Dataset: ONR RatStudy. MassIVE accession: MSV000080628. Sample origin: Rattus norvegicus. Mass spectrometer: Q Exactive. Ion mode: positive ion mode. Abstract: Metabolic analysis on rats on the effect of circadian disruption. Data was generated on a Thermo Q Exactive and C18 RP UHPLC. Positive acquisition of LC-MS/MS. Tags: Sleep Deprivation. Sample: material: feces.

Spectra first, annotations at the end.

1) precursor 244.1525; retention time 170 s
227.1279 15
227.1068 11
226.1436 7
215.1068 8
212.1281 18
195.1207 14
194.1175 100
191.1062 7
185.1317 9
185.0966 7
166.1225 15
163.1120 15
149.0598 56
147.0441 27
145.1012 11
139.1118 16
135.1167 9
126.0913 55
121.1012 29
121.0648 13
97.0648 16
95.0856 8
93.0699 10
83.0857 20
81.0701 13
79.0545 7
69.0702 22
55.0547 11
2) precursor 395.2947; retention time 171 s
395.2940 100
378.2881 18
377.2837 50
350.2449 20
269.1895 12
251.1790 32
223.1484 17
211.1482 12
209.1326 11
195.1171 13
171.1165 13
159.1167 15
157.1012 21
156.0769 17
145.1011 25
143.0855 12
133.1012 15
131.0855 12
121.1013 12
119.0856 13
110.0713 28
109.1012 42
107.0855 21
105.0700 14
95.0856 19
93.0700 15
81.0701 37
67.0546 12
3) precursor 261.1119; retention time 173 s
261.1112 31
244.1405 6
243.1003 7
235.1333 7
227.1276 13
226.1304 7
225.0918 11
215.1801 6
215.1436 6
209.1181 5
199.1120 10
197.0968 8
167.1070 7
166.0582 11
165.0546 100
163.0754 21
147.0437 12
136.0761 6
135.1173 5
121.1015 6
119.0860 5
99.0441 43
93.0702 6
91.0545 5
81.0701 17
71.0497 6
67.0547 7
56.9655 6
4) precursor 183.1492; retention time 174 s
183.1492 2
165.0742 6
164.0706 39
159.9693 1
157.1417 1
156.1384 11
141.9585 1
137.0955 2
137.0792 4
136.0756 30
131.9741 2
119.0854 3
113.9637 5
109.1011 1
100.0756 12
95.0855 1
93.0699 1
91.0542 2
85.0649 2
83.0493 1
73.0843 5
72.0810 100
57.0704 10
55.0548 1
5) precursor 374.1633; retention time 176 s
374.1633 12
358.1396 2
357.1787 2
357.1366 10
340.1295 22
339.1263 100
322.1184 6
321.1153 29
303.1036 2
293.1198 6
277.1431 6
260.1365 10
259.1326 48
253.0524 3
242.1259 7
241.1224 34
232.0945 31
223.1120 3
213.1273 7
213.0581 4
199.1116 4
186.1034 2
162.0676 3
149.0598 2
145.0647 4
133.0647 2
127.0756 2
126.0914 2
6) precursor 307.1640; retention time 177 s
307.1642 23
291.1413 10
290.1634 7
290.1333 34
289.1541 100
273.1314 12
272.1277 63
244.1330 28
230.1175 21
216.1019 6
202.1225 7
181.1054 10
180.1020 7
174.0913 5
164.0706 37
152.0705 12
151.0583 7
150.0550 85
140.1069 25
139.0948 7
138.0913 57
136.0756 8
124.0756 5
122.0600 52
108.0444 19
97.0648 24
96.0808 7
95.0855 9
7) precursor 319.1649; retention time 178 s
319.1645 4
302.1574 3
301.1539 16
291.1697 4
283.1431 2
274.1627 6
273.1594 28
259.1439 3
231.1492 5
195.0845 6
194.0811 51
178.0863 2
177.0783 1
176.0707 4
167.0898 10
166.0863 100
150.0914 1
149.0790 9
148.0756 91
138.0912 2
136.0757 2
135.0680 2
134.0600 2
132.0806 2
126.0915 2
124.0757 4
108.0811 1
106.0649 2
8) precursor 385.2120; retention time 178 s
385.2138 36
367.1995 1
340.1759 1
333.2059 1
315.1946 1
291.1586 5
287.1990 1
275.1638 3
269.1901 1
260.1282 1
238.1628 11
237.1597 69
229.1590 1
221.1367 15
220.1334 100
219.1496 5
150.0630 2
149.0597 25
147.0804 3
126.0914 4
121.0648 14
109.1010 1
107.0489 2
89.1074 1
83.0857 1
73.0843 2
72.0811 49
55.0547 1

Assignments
1 (244.1525): Ion formula C12H22NO4+; adduct and structure open.
Peak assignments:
- 55.0547 = C4H7+
- 69.0702 = C5H9+
- 79.0545 = C6H7+
- 81.0701 = C6H9+
- 83.0857 = C6H11+
- 93.0699 = C7H9+
- 95.0856 = C7H11+
- 97.0648 = C6H9O+
- 121.0648 = C8H9O+
- 126.0913 = C7H12NO+
- 135.1167 = C10H15+
- 139.1118 = C9H15O+
- 145.1012 = C11H13+ (CH9NO4 lost)
- 149.0598 = C9H9O2+ (C3H13NO2 lost)
- 163.1120 = C11H15O+ (CH7NO3 lost)
- 166.1225 = C10H16NO+ (C2H6O3 lost)
- 191.1062 = C12H15O2+ (2 H2O + NH3 lost)
- 194.1175 = C11H16NO2+ (CH6O2 lost)
- 212.1281 = C11H18NO3+ (CH4O lost)
- 226.1436 = C12H20NO3+ (H2O lost)
- 227.1279 = C12H19O4+ (NH3 lost)
2 (395.2947): Ion formula C27H39O2+; adduct and structure open. Likely class: Steroids and steroid derivatives.
Peak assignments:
- 67.0546 = C5H7+
- 81.0701 = C6H9+
- 93.0700 = C7H9+
- 95.0856 = C7H11+
- 105.0700 = C8H9+
- 107.0855 = C8H11+
- 109.1012 = C8H13+
- 119.0856 = C9H11+
- 131.0855 = C10H11+
- 133.1012 = C10H13+
- 143.0855 = C11H11+
- 145.1011 = C11H13+
- 157.1012 = C12H13+
- 159.1167 = C12H15+
- 171.1165 = C13H15+
- 195.1171 = C15H15+
- 209.1326 = C16H17+
- 211.1482 = C16H19+
- 223.1484 = C17H19+
- 251.1790 = C19H23+
- 269.1895 = C19H25O+
- 377.2837 = C27H37O+ (H2O lost)
- 395.2940 = C27H39O2+ (precursor)
3 (261.1119): Ion formula C15H17O4+; adduct and structure open.
Peak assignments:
- 67.0547 = C5H7+
- 71.0497 = C4H7O+
- 81.0701 = C6H9+
- 91.0545 = C7H7+
- 93.0702 = C7H9+
- 99.0441 = C5H7O2+
- 119.0860 = C9H11+
- 147.0437 = C9H7O2+
- 163.0754 = C10H11O2+ (C5H6O2 lost)
- 165.0546 = C9H9O3+ (C6H8O lost)
- 197.0968 = C14H13O+ (CH2O2 + H2O lost)
- 199.1120 = C14H15O+ (CH2O3 lost)
- 225.0918 = C15H13O2+ (2 H2O lost)
- 243.1003 = C15H15O3+ (H2O lost)
- 261.1112 = C15H17O4+ (precursor)
4 (183.1492): C10H19N2O+; most likely C10H18N2O as [M+H]+. No structure assigned.
Peak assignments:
- 57.0704 = C4H9+
- 72.0810 = C4H10N+
- 100.0756 = C5H10NO+ (C5H9N lost)
- 156.1384 = C9H18NO+ (HCN lost)
- 183.1492 = C10H19N2O+ (precursor)
5 (374.1633): C17H28NO6S+; most likely C17H24O6S as [M+NH4]+. No structure assigned.
Peak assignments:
- 213.1273 = C15H17O+
- 241.1224 = C16H17O2+
- 259.1326 = C16H19O3+
- 277.1431 = C16H21O4+ (CH7NO2S lost)
- 293.1198 = C16H21O3S+ (CH7NO3 lost)
- 321.1153 = C17H21O4S+ (2 H2O + NH3 lost)
- 339.1263 = C17H23O5S+ (H2O + NH3 lost)
- 357.1366 = C17H25O6S+ (NH3 lost)
- 374.1633 = C17H28NO6S+ (precursor)
6 (307.1640): Ion formula C16H23N2O4+; adduct and structure open.
Peak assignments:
- 95.0855 = C7H11+
- 96.0808 = C6H10N+
- 97.0648 = C6H9O+
- 108.0444 = C6H6NO+
- 122.0600 = C7H8NO+
- 124.0756 = C7H10NO+
- 136.0756 = C8H10NO+
- 138.0913 = C8H12NO+
- 140.1069 = C8H14NO+
- 150.0550 = C8H8NO2+
- 152.0705 = C8H10NO2+
- 164.0706 = C9H10NO2+
- 174.0913 = C11H12NO+
- 180.1020 = C10H14NO2+
- 202.1225 = C13H16NO+
- 216.1019 = C13H14NO2+ (C3H9NO2 lost)
- 230.1175 = C14H16NO2+ (C2H7NO2 lost)
- 244.1330 = C15H18NO2+ (CH5NO2 lost)
- 272.1277 = C16H18NO3+ (H2O + NH3 lost)
- 289.1541 = C16H21N2O3+ (H2O lost)
- 307.1642 = C16H23N2O4+ (precursor)
7 (319.1649): C17H23N2O4+; most likely C17H22N2O4 as [M+H]+. No structure assigned.
Peak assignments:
- 124.0757 = C7H10NO+
- 148.0756 = C9H10NO+
- 166.0863 = C9H12NO2+
- 194.0811 = C10H12NO3+
- 231.1492 = C14H19N2O+ (C3H4O3 lost)
- 273.1594 = C16H21N2O2+ (CH2O2 lost)
- 301.1539 = C17H21N2O3+ (H2O lost)
- 319.1645 = C17H23N2O4+ (precursor)
8 (385.2120): Ion formula C22H29N2O4+; adduct and structure open.
Peak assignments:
- 72.0811 = C4H10N+
- 121.0648 = C8H9O+
- 149.0597 = C9H9O2+
- 219.1496 = C13H19N2O+
- 220.1334 = C13H18NO2+
- 237.1597 = C13H21N2O2+
- 291.1586 = C17H23O4+ (C5H6N2 lost)
- 385.2138 = C22H29N2O4+ (precursor)
